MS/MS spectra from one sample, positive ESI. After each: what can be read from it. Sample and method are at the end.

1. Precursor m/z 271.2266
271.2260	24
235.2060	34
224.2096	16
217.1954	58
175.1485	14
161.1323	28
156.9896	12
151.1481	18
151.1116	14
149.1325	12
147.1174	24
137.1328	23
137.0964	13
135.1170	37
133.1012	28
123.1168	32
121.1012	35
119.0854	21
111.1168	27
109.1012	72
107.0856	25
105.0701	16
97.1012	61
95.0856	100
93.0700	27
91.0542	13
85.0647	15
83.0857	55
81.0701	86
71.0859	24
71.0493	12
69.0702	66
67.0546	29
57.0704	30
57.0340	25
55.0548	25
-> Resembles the [M+H]+ spectrum of FA 18:2;O (m/z 297.2424); the precursor differs by -C2H2. Likely C16H30O3, observed as [M+H]+. Suggests C2H2 fewer. The formula is firmer than the structure. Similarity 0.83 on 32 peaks. tR 4.1 min.
Annotated peaks: 55.0548 = C4H7+ | 57.0340 = C3H5O+ | 57.0704 = C4H9+ | 67.0546 = C5H7+ | 69.0702 = C5H9+ | 71.0493 = C4H7O+ | 71.0859 = C5H11+ | 81.0701 = C6H9+ (loss of C10H22O3) | 83.0857 = C6H11+ (loss of C10H20O3) | 85.0647 = C5H9O+ (loss of C11H22O2) | 91.0542 = C7H7+ (loss of C9H24O3) | 93.0700 = C7H9+ (loss of C9H22O3) | 95.0856 = C7H11+ (loss of C9H20O3) | 97.1012 = C7H13+ (loss of C9H18O3) | 105.0701 = C8H9+ (loss of C8H22O3) | 107.0856 = C8H11+ (loss of C8H20O3) | 109.1012 = C8H13+ (loss of C8H18O3) | 111.1168 = C8H15+ (loss of C8H16O3) | 119.0854 = C9H11+ (loss of C7H20O3) | 121.1012 = C9H13+ (loss of C7H18O3) | 123.1168 = C9H15+ (loss of C7H16O3) | 133.1012 = C10H13+ (loss of C6H18O3) | 135.1170 = C10H15+ (loss of C6H16O3) | 137.1328 = C10H17+ (loss of C6H14O3) | 147.1174 = C11H15+ (loss of C5H16O3) | 149.1325 = C11H17+ (loss of C5H14O3) | 217.1954 = C16H25+ (loss of 3 H2O) | 235.2060 = C16H27O+ (loss of 2 H2O) | 271.2260 = precursor

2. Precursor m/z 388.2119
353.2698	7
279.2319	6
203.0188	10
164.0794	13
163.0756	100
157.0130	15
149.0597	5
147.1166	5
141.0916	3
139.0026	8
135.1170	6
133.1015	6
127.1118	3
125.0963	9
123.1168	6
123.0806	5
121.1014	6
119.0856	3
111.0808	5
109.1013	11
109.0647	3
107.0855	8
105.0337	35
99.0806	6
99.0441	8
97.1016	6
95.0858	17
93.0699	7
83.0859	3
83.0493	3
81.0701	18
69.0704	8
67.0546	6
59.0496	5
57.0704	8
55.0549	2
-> Ion formula C22H30NO5+; adduct and structure open. tR 4.1 min.
Annotated peaks: 57.0704 = C4H9+ | 59.0496 = C3H7O+ | 67.0546 = C5H7+ | 69.0704 = C5H9+ | 81.0701 = C6H9+ | 93.0699 = C7H9+ | 95.0858 = C7H11+ | 97.1016 = C7H13+ | 99.0441 = C5H7O2+ | 99.0806 = C6H11O+ | 105.0337 = C7H5O+ | 107.0855 = C8H11+ | 109.1013 = C8H13+ | 111.0808 = C7H11O+ | 121.1014 = C9H13+ | 123.0806 = C8H11O+ | 123.1168 = C9H15+ | 125.0963 = C8H13O+ | 133.1015 = C10H13+ | 135.1170 = C10H15+ | 147.1166 = C11H15+ | 149.0597 = C9H9O2+ | 157.0130 = C6H5O5+ | 163.0756 = C10H11O2+

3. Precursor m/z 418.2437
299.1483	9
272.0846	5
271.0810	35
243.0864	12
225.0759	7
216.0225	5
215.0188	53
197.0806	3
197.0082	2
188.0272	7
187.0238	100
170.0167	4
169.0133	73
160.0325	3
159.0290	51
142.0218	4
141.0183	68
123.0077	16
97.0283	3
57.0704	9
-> Likely formula C20H32O8 ([M+NH4]+, ion C20H36NO8+). Likely class: Carboxylic acids and derivatives. tR 4.3 min.
Annotated peaks: 57.0704 = C4H9+ | 141.0183 = C6H5O4+ | 159.0290 = C6H7O5+ | 169.0133 = C7H5O5+ | 187.0238 = C7H7O6+ | 215.0188 = C8H7O7+ | 225.0759 = C11H13O5+ (loss of C9H23NO3) | 243.0864 = C11H15O6+ (loss of C9H21NO2) | 299.1483 = C15H23O6+ (loss of C5H13NO2)

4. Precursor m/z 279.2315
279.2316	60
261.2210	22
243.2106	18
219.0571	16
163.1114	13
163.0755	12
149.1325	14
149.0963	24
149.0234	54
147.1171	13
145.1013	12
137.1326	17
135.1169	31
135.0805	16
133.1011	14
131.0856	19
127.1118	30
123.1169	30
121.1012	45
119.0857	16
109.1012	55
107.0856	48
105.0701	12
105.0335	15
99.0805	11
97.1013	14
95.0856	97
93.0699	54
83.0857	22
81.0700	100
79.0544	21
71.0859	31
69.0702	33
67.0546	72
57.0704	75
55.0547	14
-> Ion formula C18H31O2+; adduct and structure open. tR 3.9 min.
Annotated peaks: 55.0547 = C4H7+ | 57.0704 = C4H9+ | 67.0546 = C5H7+ | 69.0702 = C5H9+ | 71.0859 = C5H11+ | 79.0544 = C6H7+ | 81.0700 = C6H9+ (loss of C12H22O2) | 83.0857 = C6H11+ (loss of C12H20O2) | 93.0699 = C7H9+ (loss of C11H22O2) | 95.0856 = C7H11+ (loss of C11H20O2) | 97.1013 = C7H13+ (loss of C11H18O2) | 99.0805 = C6H11O+ (loss of C12H20O) | 105.0335 = C7H5O+ (loss of C11H26O) | 105.0701 = C8H9+ (loss of C10H22O2) | 107.0856 = C8H11+ (loss of C10H20O2) | 109.1012 = C8H13+ (loss of C10H18O2) | 119.0857 = C9H11+ (loss of C9H20O2) | 121.1012 = C9H13+ (loss of C9H18O2) | 123.1169 = C9H15+ (loss of C9H16O2) | 127.1118 = C8H15O+ (loss of C10H16O) | 131.0856 = C10H11+ (loss of C8H20O2) | 133.1011 = C10H13+ (loss of C8H18O2) | 135.0805 = C9H11O+ (loss of C9H20O) | 135.1169 = C10H15+ (loss of C8H16O2) | 137.1326 = C10H17+ (loss of C8H14O2) | 145.1013 = C11H13+ (loss of C7H18O2) | 147.1171 = C11H15+ (loss of C7H16O2) | 149.0963 = C10H13O+ (loss of C8H18O) | 149.1325 = C11H17+ (loss of C7H14O2) | 163.1114 = C11H15O+ (loss of C7H16O) | 243.2106 = C18H27+ (loss of 2 H2O) | 261.2210 = C18H29O+ (loss of H2O) | 279.2316 = precursor

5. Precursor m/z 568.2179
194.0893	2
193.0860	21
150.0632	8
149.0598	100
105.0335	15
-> Likely formula C30H30O10 ([M+NH4]+, ion C30H34NO10+). tR 4.1 min.
Ranked candidates for C30H30O10 [M+NH4]+: O=C(OCCOCCOC(=O)c1ccccc1C(=O)OCCOCCOC(=O)c1ccccc1)c1ccccc1 (in silico) (19%) | other (81%)
Annotated peaks: 105.0335 = C7H5O+ | 149.0598 = C9H9O2+ | 193.0860 = C11H13O3+

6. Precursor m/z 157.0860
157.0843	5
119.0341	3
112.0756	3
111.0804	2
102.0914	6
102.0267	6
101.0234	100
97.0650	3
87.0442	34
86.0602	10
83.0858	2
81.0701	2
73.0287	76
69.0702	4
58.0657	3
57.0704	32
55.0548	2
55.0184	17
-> Ion formula C8H13O3+; adduct and structure open. tR 4.0 min.
Annotated peaks: 55.0184 = C3H3O+ (loss of C5H10O2) | 57.0704 = C4H9+ (loss of C4H4O3) | 73.0287 = C3H5O2+ (loss of C5H8O) | 87.0442 = C4H7O2+ (loss of C4H6O) | 101.0234 = C4H5O3+ (loss of C4H8) | 157.0843 = precursor

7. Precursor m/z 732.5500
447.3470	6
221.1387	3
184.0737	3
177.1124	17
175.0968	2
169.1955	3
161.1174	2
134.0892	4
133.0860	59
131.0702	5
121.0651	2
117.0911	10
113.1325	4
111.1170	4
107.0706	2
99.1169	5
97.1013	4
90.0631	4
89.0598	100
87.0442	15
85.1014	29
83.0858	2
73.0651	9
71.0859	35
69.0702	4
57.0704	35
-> Likely formula C36H74O13 ([M+NH4]+, ion C36H78NO13+). Likely class: Organooxygen compounds. tR 4.4 min.
Ranked candidates for C36H74O13 [M+NH4]+: CCCCCCCCCCCCOCCOCCOCCOCCOCCOCCOCCOCCOCCOCCOCCOCCO (46%) | other (54%)
Annotated peaks: 57.0704 = C4H9+ | 69.0702 = C5H9+ | 71.0859 = C5H11+ | 73.0651 = C4H9O+ | 85.1014 = C6H13+ | 87.0442 = C4H7O2+ | 89.0598 = C4H9O2+ | 97.1013 = C7H13+ | 99.1169 = C7H15+ | 111.1170 = C8H15+ | 117.0911 = C6H13O2+ | 131.0702 = C6H11O3+ | 133.0860 = C6H13O3+ | 177.1124 = C8H17O4+

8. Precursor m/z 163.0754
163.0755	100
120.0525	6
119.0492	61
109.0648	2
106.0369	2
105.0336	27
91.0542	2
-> Ion formula C10H11O2+; adduct and structure open. May be an in-source fragment. tR 4.0 min.
Annotated peaks: 105.0336 = C7H5O+ (loss of C3H6O) | 119.0492 = C8H7O+ (loss of C2H4O) | 163.0755 = precursor

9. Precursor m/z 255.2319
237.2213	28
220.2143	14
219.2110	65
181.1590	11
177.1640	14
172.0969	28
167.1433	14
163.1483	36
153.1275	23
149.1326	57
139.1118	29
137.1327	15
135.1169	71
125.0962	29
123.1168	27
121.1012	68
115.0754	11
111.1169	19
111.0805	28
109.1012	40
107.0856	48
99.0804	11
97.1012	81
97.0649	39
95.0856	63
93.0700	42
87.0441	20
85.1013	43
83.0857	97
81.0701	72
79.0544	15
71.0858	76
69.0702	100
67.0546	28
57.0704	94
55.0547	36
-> Ion formula C16H31O2+; adduct and structure open. Likely class: Fatty Acyls. tR 4.0 min.
Annotated peaks: 55.0547 = C4H7+ | 57.0704 = C4H9+ (loss of C12H22O2) | 67.0546 = C5H7+ (loss of C11H24O2) | 69.0702 = C5H9+ (loss of C11H22O2) | 71.0858 = C5H11+ (loss of C11H20O2) | 79.0544 = C6H7+ (loss of C10H24O2) | 81.0701 = C6H9+ (loss of C10H22O2) | 83.0857 = C6H11+ (loss of C10H20O2) | 85.1013 = C6H13+ (loss of C10H18O2) | 87.0441 = C4H7O2+ (loss of C12H24) | 93.0700 = C7H9+ (loss of C9H22O2) | 95.0856 = C7H11+ (loss of C9H20O2) | 97.0649 = C6H9O+ (loss of C10H22O) | 97.1012 = C7H13+ (loss of C9H18O2) | 99.0804 = C6H11O+ (loss of C10H20O) | 107.0856 = C8H11+ (loss of C8H20O2) | 109.1012 = C8H13+ (loss of C8H18O2) | 111.0805 = C7H11O+ (loss of C9H20O) | 111.1169 = C8H15+ (loss of C8H16O2) | 115.0754 = C6H11O2+ (loss of C10H20) | 121.1012 = C9H13+ (loss of C7H18O2) | 123.1168 = C9H15+ (loss of C7H16O2) | 125.0962 = C8H13O+ (loss of C8H18O) | 135.1169 = C10H15+ (loss of C6H16O2) | 137.1327 = C10H17+ (loss of C6H14O2) | 139.1118 = C9H15O+ (loss of C7H16O) | 153.1275 = C10H17O+ (loss of C6H14O) | 167.1433 = C11H19O+ (loss of C5H12O) | 177.1640 = C13H21+ (loss of C3H10O2) | 181.1590 = C12H21O+ (loss of C4H10O) | 219.2110 = C16H27+ (loss of 2 H2O) | 237.2213 = C16H29O+ (loss of H2O)

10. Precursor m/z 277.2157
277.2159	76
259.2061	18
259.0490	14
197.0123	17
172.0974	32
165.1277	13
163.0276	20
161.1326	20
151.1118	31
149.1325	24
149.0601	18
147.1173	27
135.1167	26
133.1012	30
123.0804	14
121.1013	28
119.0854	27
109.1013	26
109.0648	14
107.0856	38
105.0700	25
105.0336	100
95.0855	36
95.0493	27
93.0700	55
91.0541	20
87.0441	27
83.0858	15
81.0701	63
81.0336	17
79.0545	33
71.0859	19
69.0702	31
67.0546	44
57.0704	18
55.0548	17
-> Ion formula C18H29O2+; adduct and structure open. Likely class: Fatty Acyls. tR 4.0 min.
Annotated peaks: 55.0548 = C4H7+ | 57.0704 = C4H9+ | 67.0546 = C5H7+ | 69.0702 = C5H9+ | 71.0859 = C5H11+ | 79.0545 = C6H7+ (loss of C12H22O2) | 81.0336 = C5H5O+ (loss of C13H24O) | 81.0701 = C6H9+ (loss of C12H20O2) | 83.0858 = C6H11+ (loss of C12H18O2) | 87.0441 = C4H7O2+ (loss of C14H22) | 91.0541 = C7H7+ (loss of C11H22O2) | 93.0700 = C7H9+ (loss of C11H20O2) | 95.0493 = C6H7O+ (loss of C12H22O) | 95.0855 = C7H11+ (loss of C11H18O2) | 105.0336 = C7H5O+ (loss of C11H24O) | 105.0700 = C8H9+ (loss of C10H20O2) | 107.0856 = C8H11+ (loss of C10H18O2) | 109.0648 = C7H9O+ (loss of C11H20O) | 109.1013 = C8H13+ (loss of C10H16O2) | 119.0854 = C9H11+ (loss of C9H18O2) | 121.1013 = C9H13+ (loss of C9H16O2) | 123.0804 = C8H11O+ (loss of C10H18O) | 133.1012 = C10H13+ (loss of C8H16O2) | 135.1167 = C10H15+ (loss of C8H14O2) | 147.1173 = C11H15+ (loss of C7H14O2) | 149.0601 = C9H9O2+ (loss of C9H20) | 149.1325 = C11H17+ (loss of C7H12O2) | 151.1118 = C10H15O+ (loss of C8H14O) | 161.1326 = C12H17+ (loss of C6H12O2) | 165.1277 = C11H17O+ (loss of C7H12O) | 259.2061 = C18H27O+ (loss of H2O) | 277.2159 = precursor

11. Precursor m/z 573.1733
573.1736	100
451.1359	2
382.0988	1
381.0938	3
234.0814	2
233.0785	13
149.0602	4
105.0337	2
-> Likely formula C30H30O10 ([M+Na]+, ion C30H30NaO10+). Likely class: Benzene and substituted derivatives. tR 4.1 min.
Ranked candidates for C30H30O10 [M+Na]+: O=C(OCCOCCOC(=O)c1ccccc1C(=O)OCCOCCOC(=O)c1ccccc1)c1ccccc1 (in silico) (21%) | other (79%)
Annotated peaks: 105.0337 = C7H5O+ | 149.0602 = C9H9O2+ | 233.0785 = C11H14NaO4+ | 381.0938 = C19H18NaO7+ (loss of C11H12O3) | 451.1359 = C23H24NaO8+ (loss of C7H6O2) | 573.1736 = precursor

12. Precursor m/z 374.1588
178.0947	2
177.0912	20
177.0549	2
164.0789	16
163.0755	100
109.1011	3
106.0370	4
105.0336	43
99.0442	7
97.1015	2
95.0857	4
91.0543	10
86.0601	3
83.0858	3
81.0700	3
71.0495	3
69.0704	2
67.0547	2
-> Likely formula C20H20O6 ([M+NH4]+, ion C20H24NO6+). Likely class: Benzene and substituted derivatives. tR 4.2 min.
Annotated peaks: 91.0543 = C7H7+ | 99.0442 = C5H7O2+ | 105.0336 = C7H5O+ | 163.0755 = C10H11O2+ | 177.0912 = C11H13O2+ (loss of C9H11NO4)

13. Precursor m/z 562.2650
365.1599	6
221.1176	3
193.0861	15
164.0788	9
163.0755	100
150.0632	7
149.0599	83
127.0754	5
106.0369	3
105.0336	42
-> Likely formula C29H36O10 ([M+NH4]+, ion C29H40NO10+). Likely class: Benzene and substituted derivatives. tR 4.4 min.
Annotated peaks: 105.0336 = C7H5O+ | 127.0754 = C7H11O2+ | 149.0599 = C9H9O2+ | 163.0755 = C10H11O2+ | 193.0861 = C11H13O3+ | 365.1599 = C19H25O7+ (loss of C10H15NO3)

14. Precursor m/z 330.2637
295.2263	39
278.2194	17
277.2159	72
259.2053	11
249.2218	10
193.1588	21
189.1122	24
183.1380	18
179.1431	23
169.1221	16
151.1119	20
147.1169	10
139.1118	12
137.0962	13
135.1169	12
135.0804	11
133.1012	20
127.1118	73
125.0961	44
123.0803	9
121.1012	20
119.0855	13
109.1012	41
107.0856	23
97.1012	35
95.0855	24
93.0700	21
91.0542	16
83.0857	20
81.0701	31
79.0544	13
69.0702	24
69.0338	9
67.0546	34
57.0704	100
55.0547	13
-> Likely formula C18H32O4 ([M+NH4]+, ion C18H36NO4+). tR 4.2 min.
Annotated peaks: 55.0547 = C4H7+ | 57.0704 = C4H9+ | 67.0546 = C5H7+ | 69.0338 = C4H5O+ | 69.0702 = C5H9+ | 79.0544 = C6H7+ | 81.0701 = C6H9+ | 83.0857 = C6H11+ | 91.0542 = C7H7+ | 93.0700 = C7H9+ | 95.0855 = C7H11+ | 97.1012 = C7H13+ | 107.0856 = C8H11+ | 109.1012 = C8H13+ | 119.0855 = C9H11+ | 121.1012 = C9H13+ | 123.0803 = C8H11O+ | 125.0961 = C8H13O+ | 127.1118 = C8H15O+ | 133.1012 = C10H13+ (loss of C8H23NO4) | 135.0804 = C9H11O+ (loss of C9H25NO3) | 135.1169 = C10H15+ (loss of C8H21NO4) | 137.0962 = C9H13O+ (loss of C9H23NO3) | 139.1118 = C9H15O+ (loss of C9H21NO3) | 147.1169 = C11H15+ (loss of C7H21NO4) | 151.1119 = C10H15O+ (loss of C8H21NO3) | 169.1221 = C10H17O2+ (loss of C8H19NO2) | 179.1431 = C12H19O+ (loss of C6H17NO3) | 183.1380 = C11H19O2+ (loss of C7H17NO2) | 189.1122 = C9H17O4+ (loss of C9H19N) | 249.2218 = C17H29O+ (loss of CH7NO3) | 259.2053 = C18H27O+ (loss of H9NO3) | 277.2159 = C18H29O2+ (loss of 2 H2O + NH3) | 295.2263 = C18H31O3+ (loss of H2O + NH3)

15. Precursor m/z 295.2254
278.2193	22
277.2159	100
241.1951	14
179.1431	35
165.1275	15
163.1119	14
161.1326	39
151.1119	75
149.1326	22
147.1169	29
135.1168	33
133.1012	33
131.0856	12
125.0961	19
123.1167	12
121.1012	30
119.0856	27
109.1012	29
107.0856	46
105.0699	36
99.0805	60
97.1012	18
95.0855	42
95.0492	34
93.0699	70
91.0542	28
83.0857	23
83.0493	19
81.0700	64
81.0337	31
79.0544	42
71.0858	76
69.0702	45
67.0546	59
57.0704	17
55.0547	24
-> Ion formula C18H31O3+; adduct and structure open. Likely class: Fatty Acyls. tR 4.2 min.
Annotated peaks: 55.0547 = C4H7+ | 57.0704 = C4H9+ | 67.0546 = C5H7+ | 69.0702 = C5H9+ | 71.0858 = C5H11+ | 79.0544 = C6H7+ | 81.0337 = C5H5O+ | 81.0700 = C6H9+ | 83.0493 = C5H7O+ | 83.0857 = C6H11+ | 91.0542 = C7H7+ | 93.0699 = C7H9+ | 95.0492 = C6H7O+ | 95.0855 = C7H11+ | 97.1012 = C7H13+ (loss of C11H18O3) | 99.0805 = C6H11O+ (loss of C12H20O2) | 105.0699 = C8H9+ (loss of C10H22O3) | 107.0856 = C8H11+ (loss of C10H20O3) | 109.1012 = C8H13+ (loss of C10H18O3) | 119.0856 = C9H11+ (loss of C9H20O3) | 121.1012 = C9H13+ (loss of C9H18O3) | 123.1167 = C9H15+ (loss of C9H16O3) | 125.0961 = C8H13O+ (loss of C10H18O2) | 131.0856 = C10H11+ (loss of C8H20O3) | 133.1012 = C10H13+ (loss of C8H18O3) | 135.1168 = C10H15+ (loss of C8H16O3) | 147.1169 = C11H15+ (loss of C7H16O3) | 149.1326 = C11H17+ (loss of C7H14O3) | 151.1119 = C10H15O+ (loss of C8H16O2) | 161.1326 = C12H17+ (loss of C6H14O3) | 163.1119 = C11H15O+ (loss of C7H16O2) | 165.1275 = C11H17O+ (loss of C7H14O2) | 179.1431 = C12H19O+ (loss of C6H12O2) | 241.1951 = C18H25+ (loss of 3 H2O) | 277.2159 = C18H29O2+ (loss of H2O)

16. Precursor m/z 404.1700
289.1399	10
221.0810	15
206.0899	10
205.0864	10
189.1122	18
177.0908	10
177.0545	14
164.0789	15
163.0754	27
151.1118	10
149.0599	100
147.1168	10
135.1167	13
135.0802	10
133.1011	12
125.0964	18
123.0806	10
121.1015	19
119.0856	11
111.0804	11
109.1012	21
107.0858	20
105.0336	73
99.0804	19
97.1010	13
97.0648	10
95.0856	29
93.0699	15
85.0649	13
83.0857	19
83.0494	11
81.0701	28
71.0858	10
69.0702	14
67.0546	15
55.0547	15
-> Likely formula C21H22O7 ([M+NH4]+, ion C21H26NO7+). tR 4.0 min.
Ranked candidates for C21H22O7 [M+NH4]+: O=C(OCCOCCOCCOC(=O)c1ccccc1)C(=O)c1ccccc1 (26%) | other (74%)
Annotated peaks: 55.0547 = C4H7+ | 67.0546 = C5H7+ | 69.0702 = C5H9+ | 71.0858 = C5H11+ | 81.0701 = C6H9+ | 83.0494 = C5H7O+ | 83.0857 = C6H11+ | 85.0649 = C5H9O+ | 93.0699 = C7H9+ | 95.0856 = C7H11+ | 97.0648 = C6H9O+ | 97.1010 = C7H13+ | 99.0804 = C6H11O+ | 105.0336 = C7H5O+ | 107.0858 = C8H11+ | 109.1012 = C8H13+ | 111.0804 = C7H11O+ | 119.0856 = C9H11+ | 121.1015 = C9H13+ | 123.0806 = C8H11O+ | 125.0964 = C8H13O+ | 133.1011 = C10H13+ | 135.0802 = C9H11O+ | 135.1167 = C10H15+ | 147.1168 = C11H15+ | 149.0599 = C9H9O2+ | 151.1118 = C10H15O+ | 163.0754 = C10H11O2+ | 177.0545 = C10H9O3+ | 177.0908 = C11H13O2+ | 189.1122 = C9H17O4+ | 205.0864 = C12H13O3+ (loss of C9H13NO4) | 221.0810 = C12H13O4+ (loss of C9H13NO3)

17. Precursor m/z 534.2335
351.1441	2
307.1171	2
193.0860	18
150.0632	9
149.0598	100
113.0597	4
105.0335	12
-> Likely formula C27H32O10 ([M+NH4]+, ion C27H36NO10+). Likely class: Benzene and substituted derivatives. tR 4.0 min.
Ranked candidates for C27H32O10 [M+NH4]+: O=C(CCCC(=O)OCCOCCOC(=O)c1ccccc1)OCCOCCOC(=O)c1ccccc1 (in silico) (20%) | other (80%)
Annotated peaks: 105.0335 = C7H5O+ | 113.0597 = C6H9O2+ | 149.0598 = C9H9O2+ | 193.0860 = C11H13O3+

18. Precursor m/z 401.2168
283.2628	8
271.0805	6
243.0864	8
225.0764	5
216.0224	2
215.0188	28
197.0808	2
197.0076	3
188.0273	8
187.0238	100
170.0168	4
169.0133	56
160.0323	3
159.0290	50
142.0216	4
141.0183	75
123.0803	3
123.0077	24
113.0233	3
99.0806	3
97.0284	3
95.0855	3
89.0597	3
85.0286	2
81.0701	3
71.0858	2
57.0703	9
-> Likely formula C20H32O8 ([M+H]+, ion C20H33O8+). Likely class: Carboxylic acids and derivatives. tR 4.3 min.
Annotated peaks: 57.0703 = C4H9+ | 141.0183 = C6H5O4+ | 159.0290 = C6H7O5+ | 169.0133 = C7H5O5+ | 187.0238 = C7H7O6+ | 215.0188 = C8H7O7+ (loss of C12H26O) | 225.0764 = C11H13O5+ (loss of C9H20O3) | 243.0864 = C11H15O6+ (loss of C9H18O2) | 271.0805 = C12H15O7+ (loss of C8H18O)

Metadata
Source: Homo sapiens
Mass spectrometer: Q Exactive
Sample metadata: material: oral cavity swab; method: C18 reverse phase, positive ESI, Q Exactive; time: day 3; extract: ethanol-water (9:1)
Keywords: SEED, untargeted metabolomics, fecal
MassIVE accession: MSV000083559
